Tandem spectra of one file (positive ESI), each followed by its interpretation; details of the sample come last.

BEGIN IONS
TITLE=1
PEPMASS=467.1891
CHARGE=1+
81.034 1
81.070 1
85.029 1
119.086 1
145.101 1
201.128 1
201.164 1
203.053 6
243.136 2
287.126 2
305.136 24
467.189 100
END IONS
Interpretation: Assigned ions: 305.136 C15H22NaO5+, 287.126 C15H20NaO4+, 243.136 C14H20NaO2+, 203.053 C6H12NaO6+. The ion is C21H32NaO10+. Energy setting: 27.5.

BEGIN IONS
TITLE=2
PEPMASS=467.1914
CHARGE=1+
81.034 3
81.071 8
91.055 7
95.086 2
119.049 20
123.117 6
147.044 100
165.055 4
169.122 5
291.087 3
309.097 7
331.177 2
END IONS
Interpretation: Peaks explained: 309.097 C15H17O7+, 147.044 C9H7O2+, 119.049 C8H7O+, 81.071 C6H9+. Ion C23H31O10+, likely [M+H]+ of C23H30O10; structure open. Class: Cinnamic acids and derivatives. Energy setting: 27.5.
Possible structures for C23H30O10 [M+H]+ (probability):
O=C1CCC(O)(CCOC2OC(COC(=O)C=Cc3ccc(O)cc3)C(O)C(O)C2O)CC1 (in silico): 11%
something else: 89%

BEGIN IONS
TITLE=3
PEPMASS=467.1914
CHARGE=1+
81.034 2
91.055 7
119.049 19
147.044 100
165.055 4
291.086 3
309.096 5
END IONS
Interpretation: The ion is C23H31O10+. Class: Cinnamic acids and derivatives. Energy setting: 27.5.

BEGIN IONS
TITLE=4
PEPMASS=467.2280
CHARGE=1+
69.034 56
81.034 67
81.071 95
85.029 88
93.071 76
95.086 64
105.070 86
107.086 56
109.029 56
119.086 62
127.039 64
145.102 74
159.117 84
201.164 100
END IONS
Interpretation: The ion is C24H35O9+. Energy setting: 27.5.

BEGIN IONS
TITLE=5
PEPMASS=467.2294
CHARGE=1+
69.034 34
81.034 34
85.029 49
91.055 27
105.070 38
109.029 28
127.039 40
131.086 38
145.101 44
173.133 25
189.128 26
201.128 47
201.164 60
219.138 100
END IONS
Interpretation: The ion is C24H35O9+. Class: Prenol lipids. Energy setting: 27.5.

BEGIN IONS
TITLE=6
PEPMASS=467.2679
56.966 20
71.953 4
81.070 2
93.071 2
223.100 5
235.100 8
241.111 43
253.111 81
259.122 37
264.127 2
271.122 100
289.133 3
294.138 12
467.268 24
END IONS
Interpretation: Unassigned. Energy setting: 27.5.

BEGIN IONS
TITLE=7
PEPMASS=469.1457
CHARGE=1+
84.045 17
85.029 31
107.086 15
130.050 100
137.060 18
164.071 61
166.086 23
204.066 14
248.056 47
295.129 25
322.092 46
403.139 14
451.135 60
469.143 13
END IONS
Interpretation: Best formula C20H24N2O11 as [M+H]+; not identified further. Energy setting: 27.5.

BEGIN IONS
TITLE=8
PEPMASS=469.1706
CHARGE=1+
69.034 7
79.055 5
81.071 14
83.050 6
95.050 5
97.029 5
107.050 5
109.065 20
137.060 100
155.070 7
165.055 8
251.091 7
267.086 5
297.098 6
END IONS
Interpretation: The ion is C22H29O11+. Energy setting: 27.5.

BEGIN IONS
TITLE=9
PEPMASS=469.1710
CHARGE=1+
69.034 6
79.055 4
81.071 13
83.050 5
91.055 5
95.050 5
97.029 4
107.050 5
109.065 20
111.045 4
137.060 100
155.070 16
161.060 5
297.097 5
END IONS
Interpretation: The ion is C22H29O11+. Energy setting: 27.5.

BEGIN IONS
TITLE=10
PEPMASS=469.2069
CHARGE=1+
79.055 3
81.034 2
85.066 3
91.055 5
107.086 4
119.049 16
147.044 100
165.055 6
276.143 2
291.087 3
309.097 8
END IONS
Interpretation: Assigned ions: 309.097 C15H17O7+, 165.055 C9H9O3+, 147.044 C9H7O2+, 119.049 C8H7O+. Ion C23H33O10+, likely [M+H]+ of C23H32O10; structure open. Class: Cinnamic acids and derivatives. Energy setting: 27.5.

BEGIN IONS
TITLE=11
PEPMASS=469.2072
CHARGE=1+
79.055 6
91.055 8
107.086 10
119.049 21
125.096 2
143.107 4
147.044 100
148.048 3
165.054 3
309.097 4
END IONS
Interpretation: Assigned ions: 147.044 C9H7O2+, 119.049 C8H7O+, 107.086 C8H11+. Ion C23H33O10+, likely [M+H]+ of C23H32O10; structure open. Class: Cinnamic acids and derivatives. Energy setting: 27.5.

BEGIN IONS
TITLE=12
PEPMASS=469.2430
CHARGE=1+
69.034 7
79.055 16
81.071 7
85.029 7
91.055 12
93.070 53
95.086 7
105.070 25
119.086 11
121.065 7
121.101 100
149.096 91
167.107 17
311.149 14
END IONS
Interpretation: The ion is C24H37O9+. Class: Saccharolipids. Energy setting: 27.5.

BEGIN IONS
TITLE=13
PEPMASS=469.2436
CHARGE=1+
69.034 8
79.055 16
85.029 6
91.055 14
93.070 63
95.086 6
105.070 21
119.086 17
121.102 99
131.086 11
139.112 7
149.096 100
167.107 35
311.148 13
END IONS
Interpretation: The ion is C24H37O9+. Class: Saccharolipids. Energy setting: 27.5.

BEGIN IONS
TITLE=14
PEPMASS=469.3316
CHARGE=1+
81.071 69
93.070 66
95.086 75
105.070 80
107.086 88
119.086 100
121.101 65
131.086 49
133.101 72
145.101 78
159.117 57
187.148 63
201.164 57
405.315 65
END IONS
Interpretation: Assigned ions: 119.086 C9H11+, 107.086 C8H11+. Ion C30H45O4+, likely [M+H]+ of C30H44O4; structure open. Energy setting: 27.5.
Possible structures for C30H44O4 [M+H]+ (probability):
CC1(C(=O)O)CCC2(C)CCC3(C)C(=C2C1)CC(=O)C1C2(C)CCC(=O)C(C)(C)C2CCC13C: 8%
CC1(C)CCC23CCC4(C)C(CCC5C6(C)CC(=O)C(=O)C(C)(C)C6CCC54C)C2C1OC3=O: 3%
something else: 89%

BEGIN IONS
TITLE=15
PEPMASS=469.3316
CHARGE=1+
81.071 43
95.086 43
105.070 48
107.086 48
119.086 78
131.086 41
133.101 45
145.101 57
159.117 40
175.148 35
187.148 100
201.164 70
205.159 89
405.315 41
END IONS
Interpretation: The ion is C30H45O4+. Class: Prenol lipids. Energy setting: 27.5.

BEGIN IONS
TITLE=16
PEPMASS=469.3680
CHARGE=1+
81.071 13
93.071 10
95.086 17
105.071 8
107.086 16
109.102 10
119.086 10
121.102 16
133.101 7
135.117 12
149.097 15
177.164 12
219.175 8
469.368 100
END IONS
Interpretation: Ion C31H49O3+, likely [M+H]+ of C31H48O3; structure open. Energy setting: 27.5.

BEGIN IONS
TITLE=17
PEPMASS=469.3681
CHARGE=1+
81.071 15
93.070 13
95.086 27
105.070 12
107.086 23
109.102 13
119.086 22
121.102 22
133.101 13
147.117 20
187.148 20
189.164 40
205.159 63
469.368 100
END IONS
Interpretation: Ion C31H49O3+, likely [M+H]+ of C31H48O3; structure open. Class: Prenol lipids. Energy setting: 27.5.
Possible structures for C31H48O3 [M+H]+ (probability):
COC(=O)C12CCC(C)(C)CC1=C1CCC3C4(C)CCC(=O)C(C)(C)C4CCC3(C)C1(C)CC2: 30%
Ursonic acid methyl ester, COC(=O)C12CCC(C)C(C)C1C1=CCC3C4(C)CCC(=O)C(C)(C)C4CCC3(C)C1(C)CC2: 15%
methyl betulonate, C=C(C)C1CCC2(C(=O)OC)CCC3(C)C(CCC4C5(C)CCC(=O)C(C)(C)C5CCC43C)C12: 9%
something else: 46%

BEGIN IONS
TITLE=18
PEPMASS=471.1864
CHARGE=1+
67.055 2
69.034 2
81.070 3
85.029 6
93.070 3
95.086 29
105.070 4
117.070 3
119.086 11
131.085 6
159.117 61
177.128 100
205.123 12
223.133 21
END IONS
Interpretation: The ion is C22H31O11+. Energy setting: 27.5.

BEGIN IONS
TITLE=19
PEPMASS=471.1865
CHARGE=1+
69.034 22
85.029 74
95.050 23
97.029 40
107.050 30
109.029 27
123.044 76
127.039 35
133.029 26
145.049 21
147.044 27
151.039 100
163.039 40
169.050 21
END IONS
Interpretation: Peaks explained: 163.039 C9H7O3+, 151.039 C8H7O3+, 123.044 C7H7O2+, 85.029 C4H5O2+. The ion is C22H31O11+. Energy setting: 27.5.

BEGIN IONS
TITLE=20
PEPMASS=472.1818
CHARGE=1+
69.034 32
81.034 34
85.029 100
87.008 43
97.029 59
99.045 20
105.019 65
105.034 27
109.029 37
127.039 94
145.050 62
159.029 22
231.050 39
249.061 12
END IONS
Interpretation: Fragment formulas: 127.039 C6H7O3+, 85.029 C4H5O2+. Ion C21H30NO11+, likely [M+NH4]+ of C21H26O11; structure open. Energy setting: 27.5.

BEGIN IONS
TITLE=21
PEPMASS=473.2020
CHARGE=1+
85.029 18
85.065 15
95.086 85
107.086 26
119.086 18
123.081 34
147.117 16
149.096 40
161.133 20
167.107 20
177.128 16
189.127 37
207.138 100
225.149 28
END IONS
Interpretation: Peaks explained: 207.138 C13H19O2+, 189.127 C13H17O+, 149.096 C10H13O+, 95.086 C7H11+. The ion is C22H33O11+. Energy setting: 27.5.

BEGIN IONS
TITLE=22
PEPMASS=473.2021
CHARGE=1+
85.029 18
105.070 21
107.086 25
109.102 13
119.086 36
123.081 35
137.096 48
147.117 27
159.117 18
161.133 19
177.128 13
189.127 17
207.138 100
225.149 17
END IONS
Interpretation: The ion is C22H33O11+. Energy setting: 27.5.

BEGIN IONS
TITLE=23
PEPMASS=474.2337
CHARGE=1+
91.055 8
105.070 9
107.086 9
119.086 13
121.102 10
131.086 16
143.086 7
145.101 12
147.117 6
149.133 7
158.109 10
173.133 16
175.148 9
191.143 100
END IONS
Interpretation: Ion C22H36NO10+, likely [M+NH4]+ of C22H32O10; structure open. Energy setting: 27.5.

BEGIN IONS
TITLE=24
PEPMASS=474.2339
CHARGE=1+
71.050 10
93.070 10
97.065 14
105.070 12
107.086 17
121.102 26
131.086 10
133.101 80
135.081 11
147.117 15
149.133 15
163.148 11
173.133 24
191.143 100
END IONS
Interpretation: Ion C22H36NO10+, likely [M+NH4]+ of C22H32O10; structure open. Energy setting: 27.5.

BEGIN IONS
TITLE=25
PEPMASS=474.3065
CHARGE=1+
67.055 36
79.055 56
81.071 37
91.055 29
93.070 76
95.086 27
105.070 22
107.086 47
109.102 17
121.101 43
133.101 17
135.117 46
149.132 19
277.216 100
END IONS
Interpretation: Peaks explained: 277.216 C18H29O2+, 93.070 C7H9+, 79.055 C6H7+. Ion C24H44NO8+, likely [M+NH4]+ of C24H40O8; structure open. Energy setting: 27.5.

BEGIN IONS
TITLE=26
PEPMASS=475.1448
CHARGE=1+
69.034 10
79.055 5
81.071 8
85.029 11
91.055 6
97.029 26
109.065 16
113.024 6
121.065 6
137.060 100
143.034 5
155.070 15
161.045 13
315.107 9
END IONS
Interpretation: The ion is C20H27O13+. Energy setting: 27.5.

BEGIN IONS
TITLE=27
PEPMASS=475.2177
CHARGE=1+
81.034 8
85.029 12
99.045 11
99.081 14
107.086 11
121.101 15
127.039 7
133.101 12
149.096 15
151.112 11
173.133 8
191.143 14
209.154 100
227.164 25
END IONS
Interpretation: Assigned ions: 227.164 C13H23O3+, 209.154 C13H21O2+. The ion is C22H35O11+. Energy setting: 27.5.

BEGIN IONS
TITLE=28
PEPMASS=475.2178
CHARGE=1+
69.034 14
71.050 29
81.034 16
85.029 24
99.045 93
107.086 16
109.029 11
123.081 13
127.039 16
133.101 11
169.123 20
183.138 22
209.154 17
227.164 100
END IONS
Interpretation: The ion is C22H35O11+. Energy setting: 27.5.

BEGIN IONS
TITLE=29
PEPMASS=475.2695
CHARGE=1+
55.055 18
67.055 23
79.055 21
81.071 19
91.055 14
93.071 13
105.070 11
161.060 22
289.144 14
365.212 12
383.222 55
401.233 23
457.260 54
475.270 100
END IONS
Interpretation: The ion is C27H39O7+. Energy setting: 27.5.

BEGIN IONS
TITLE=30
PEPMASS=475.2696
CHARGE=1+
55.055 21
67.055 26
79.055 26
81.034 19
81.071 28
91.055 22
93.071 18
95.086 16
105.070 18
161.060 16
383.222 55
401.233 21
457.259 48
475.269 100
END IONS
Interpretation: The ion is C27H39O7+. Energy setting: 27.5.

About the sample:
Study organism: Forsythia viridissima
Instrument: Q Exactive
Title: Reference metabolome of Forsythia viridissima, several tissues, redundant spectra removed
